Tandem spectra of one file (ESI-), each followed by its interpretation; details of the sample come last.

{"Id": "F1", "PrecursorCharge": "1-", "PrecursorMz": 196.0615, "peakList": [[80.9652, 0.579], [108.0456, 0.353, "C6H6NO-"], [122.9758, 0.265], [136.0405, 1.000, "C7H6NO2-"], [164.0354, 0.438, "C8H6NO3-"], [196.0616, 0.884, "C9H10NO4- (precursor)"]]}
Assignment: The ion is C9H10NO4-.

{"Id": "F2", "PrecursorCharge": "1-", "PrecursorMz": 236.0928, "peakList": [[71.0138, 0.312, "C3H3O2-"], [72.0217, 0.678], [80.0506, 0.297, "C5H6N-"], [148.0768, 0.453, "C9H10NO-"], [174.0924, 0.779, "C11H12NO-"], [192.1030, 1.000, "C11H14NO2-"], [202.0788, 0.447], [236.0955, 0.281, "C12H14NO4- (precursor)"]]}
Assignment: The ion is C12H14NO4-.

{"Id": "F3", "PrecursorCharge": "1-", "PrecursorMz": 293.0668, "peakList": [[137.0244, 0.181, "C7H5O3-"], [138.0322, 0.809, "C7H6O3-•"], [139.0400, 0.316, "C7H7O3-"], [202.0788, 0.123], [203.0711, 1.000, "C12H11O3-"], [217.0743, 0.152], [221.0819, 0.795, "C12H13O4-"], [250.0721, 0.187], [293.0663, 0.474, "C14H13O7- (precursor)"]]}
Assignment: Likely formula C14H14O7 ([M-H]-, ion C14H13O7-).

{"Id": "F4", "PrecursorCharge": "1-", "PrecursorMz": 238.0873, "peakList": [[185.0608, 0.103, "C12H9O2-"], [197.0609, 0.079, "C13H9O2-"], [202.0788, 0.034], [238.0876, 1.000, "C15H12NO2- (precursor)"]]}
Assignment: Likely formula C15H13NO2 ([M-H]-, ion C15H12NO2-).

{"Id": "F5", "PrecursorCharge": "1-", "PrecursorMz": 543.1299, "peakList": [[109.0297, 0.070, "C6H5O2-"], [202.0788, 0.144], [203.0823, 0.023], [209.0605, 0.020], [227.0716, 0.097, "C14H11O3-"], [271.0613, 1.000, "C15H11O5-"], [272.0659, 0.030]]}
Assignment: The ion is C30H23O10-.

{"Id": "F6", "PrecursorCharge": "1-", "PrecursorMz": 349.1403, "peakList": [[199.1237, 0.069, "C13H15N2-"], [202.0788, 0.079], [243.1139, 0.152, "C14H15N2O2-"], [261.0890, 0.084, "C13H13N2O4-"], [287.1406, 0.050, "C16H19N2O3-"], [305.1144, 0.134, "C15H17N2O5-"], [331.1302, 0.142, "C17H19N2O5-"], [349.1404, 1.000, "C17H21N2O6- (precursor)"]]}
Assignment: Best ion formula, uncertain: C17H21N2O6-.
Candidates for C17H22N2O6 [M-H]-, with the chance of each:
  CC(O)c1c(C(=O)O)[nH]c(CN)c1-c1ccc(CO)c(CO)c1CO, p=12%
  something else, p=88%

{"Id": "F7", "PrecursorCharge": "1-", "PrecursorMz": 560.9991, "peakList": [[79.9573, 0.055], [108.0217, 0.061, "C6H4O2-•"], [171.9836, 0.187, "C6H4O4S-•"], [202.0788, 0.071], [248.0148, 0.038, "C12H8O4S-•"], [251.0019, 0.218, "C11H7O5S-"], [481.0418, 0.367, "C24H17O7S2-"], [560.9988, 1.000, "C24H17O10S3- (precursor)"]]}
Assignment: Likely formula C24H18O10S3 ([M-H]-, ion C24H17O10S3-). Class: Benzene and substituted derivatives.
Candidates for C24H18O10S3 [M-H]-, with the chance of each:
  O=S(=O)(O)c1ccc(Oc2ccc(S(=O)(=O)c3ccc(Oc4ccc(S(=O)(=O)O)cc4)cc3)cc2)cc1 (in silico), p=17%
  something else, p=83%

{"Id": "F8", "PrecursorCharge": "1-", "PrecursorMz": 413.0875, "peakList": [[109.0295, 0.417, "C6H5O2-"], [137.0244, 0.359, "C7H5O3-"], [259.0610, 1.000, "C14H11O5-"], [413.0869, 0.190, "C21H17O9- (precursor)"]]}
Assignment: The ion is C21H17O9-.

{"Id": "F9", "PrecursorCharge": "1-", "PrecursorMz": 223.0612, "peakList": [[81.0346, 0.164, "C5H5O-"], [109.0296, 0.090, "C6H5O2-"], [123.0454, 0.055, "C7H7O2-"], [137.0609, 1.000, "C8H9O2-"], [179.0714, 0.442, "C10H11O3-"], [202.0788, 0.114], [223.0614, 0.967, "C11H11O5- (precursor)"]]}
Assignment: The ion is C11H11O5-.

{"Id": "F10", "PrecursorCharge": "1-", "PrecursorMz": 341.0334, "peakList": [[123.0452, 0.212, "C7H7O2-"], [137.0244, 0.452, "C7H5O3-"], [138.0324, 0.059], [139.0400, 0.117, "C7H7O3-"], [202.0788, 0.071], [261.0768, 0.974, "C14H13O5-"], [341.0333, 1.000, "C14H13O8S- (precursor)"]]}
Assignment: Likely formula C14H14O8S ([M-H]-, ion C14H13O8S-). Class: Benzene and substituted derivatives.
Candidates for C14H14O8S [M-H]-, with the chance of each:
  Cc1cc(O)c(O)c(Oc2c(O)cc(C)cc2OS(=O)(=O)O)c1 (in silico), p=5%
  Cc1cc(O)c(O)c(Oc2cc(C)cc(OS(=O)(=O)O)c2O)c1 (in silico), p=3%
  Cc1cc(O)c(O)c(Oc2cc(C)cc(O)c2OS(=O)(=O)O)c1 (in silico), p=3%
  something else, p=89%

{"Id": "F11", "PrecursorCharge": "1-", "PrecursorMz": 164.0175, "peakList": [[79.9574, 0.030], [104.0506, 0.203, "C7H6N-"], [130.0298, 0.055], [136.0228, 0.030, "C7H6NS-"], [164.0176, 1.000, "C8H6NOS- (precursor)"]]}
Assignment: Likely formula C8H7NOS ([M-H]-, ion C8H6NOS-).

{"Id": "F12", "PrecursorCharge": "1-", "PrecursorMz": 206.0458, "peakList": [[119.0376, 0.075, "C7H5NO-•"], [162.0196, 0.507], [163.0273, 0.187, "C8H5NO3-•"], [190.0145, 0.202], [191.0224, 0.648, "C9H5NO4-•"], [206.0459, 1.000, "C10H8NO4- (precursor)"]]}
Assignment: Likely formula C10H9NO4 ([M-H]-, ion C10H8NO4-).
Candidates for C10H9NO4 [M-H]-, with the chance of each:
  Deprenylzinnimide, COc1c(C)c(O)cc2c1C(=O)NC2=O, p=14%
  something else, p=86%

{"Id": "F13", "PrecursorCharge": "1-", "PrecursorMz": 289.0354, "peakList": [[145.0660, 0.052], [173.0608, 0.127, "C11H9O2-"], [189.0557, 0.060, "C11H9O3-"], [202.0788, 0.053], [217.0506, 0.048, "C12H9O4-"], [245.0456, 1.000, "C13H9O5-"], [289.0356, 0.402, "C14H9O7- (precursor)"]]}
Assignment: Likely formula C14H10O7 ([M-H]-, ion C14H9O7-).
Candidates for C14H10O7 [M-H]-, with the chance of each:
  Citromycetin, Cc1cc(=O)c2c(o1)-c1c(cc(O)c(O)c1C(=O)O)OC2, p=10%
  something else, p=90%

{"Id": "F14", "PrecursorCharge": "1-", "PrecursorMz": 275.0562, "peakList": [[123.0087, 0.062], [123.0451, 0.053, "C7H7O2-"], [151.0037, 0.603], [152.0115, 0.637, "C7H4O4-•"], [202.0788, 0.089], [275.0561, 1.000, "C14H11O6- (precursor)"]]}
Assignment: Likely formula C14H12O6 ([M-H]-, ion C14H11O6-).

{"Id": "F15", "PrecursorCharge": "1-", "PrecursorMz": 283.1300, "peakList": [[112.0405, 0.159, "C5H6NO2-"], [114.0561, 0.179, "C5H8NO2-"], [154.0510, 0.133, "C7H8NO3-"], [183.1503, 0.193, "C10H19N2O-"], [202.0788, 0.221], [221.1296, 0.253, "C12H17N2O2-"], [239.1403, 0.179, "C12H19N2O3-"], [283.1302, 1.000, "C13H19N2O5- (precursor)"]]}
Assignment: Likely formula C13H20N2O5 ([M-H]-, ion C13H19N2O5-). Class: Carboxylic acids and derivatives.

{"Id": "F16", "PrecursorCharge": "1-", "PrecursorMz": 380.0621, "peakList": [[61.9884, 0.328], [125.0246, 0.907, "C6H5O3-"], [191.0351, 1.000, "C10H7O4-"], [193.0143, 0.166, "C9H5O5-"], [202.0788, 0.142], [317.0670, 0.824], [380.0609, 0.092, "C16H14NO10- (precursor)"]]}
Assignment: Formula only (level 4): ion C16H14NO10-; adduct uncertain.

{"Id": "F17", "PrecursorCharge": "1-", "PrecursorMz": 191.0713, "peakList": [[59.0138, 0.102, "C2H3O2-"], [107.0502, 0.246, "C7H7O-"], [119.0505, 0.034, "C8H7O-"], [149.0607, 0.437, "C9H9O2-"], [163.0401, 0.033, "C9H7O3-"], [191.0713, 1.000, "C11H11O3- (precursor)"]]}
Assignment: The ion is C11H11O3-.

{"Id": "F18", "PrecursorCharge": "1-", "PrecursorMz": 245.0456, "peakList": [[79.0189, 0.212, "C5H3O-"], [93.0345, 0.122, "C6H5O-"], [109.0295, 0.220, "C6H5O2-"], [121.0296, 0.060, "C7H5O2-"], [122.0372, 0.133, "C7H6O2-•"], [123.0452, 0.085], [130.0425, 0.099, "C9H6O-•"], [133.0659, 0.110], [137.0244, 0.541, "C7H5O3-"], [139.0034, 0.073], [139.0397, 0.057], [145.0658, 0.218, "C10H9O-"], [146.0373, 0.174, "C9H6O2-•"], [147.0452, 0.083, "C9H7O2-"], [149.0243, 0.094, "C8H5O3-"], [157.0659, 0.065, "C11H9O-"], [158.0372, 0.090, "C10H6O2-•"], [160.0528, 0.068, "C10H8O2-•"], [161.0607, 0.161, "C10H9O2-"], [172.0532, 0.074, "C11H8O2-•"], [173.0607, 0.614, "C11H9O2-"], [174.0319, 0.115, "C10H6O3-•"], [175.0394, 0.102, "C10H7O3-"], [177.0556, 0.063], [189.0555, 0.207, "C11H9O3-"], [201.0548, 0.131, "C12H9O3-"], [202.0276, 0.070, "C11H6O4-•"], [202.0788, 0.171], [216.0425, 0.062, "C12H8O4-•"], [217.0504, 0.292, "C12H9O4-"], [230.0214, 0.102], [245.0453, 1.000, "C13H9O5- (precursor)"]]}
Assignment: The ion is C13H9O5-.
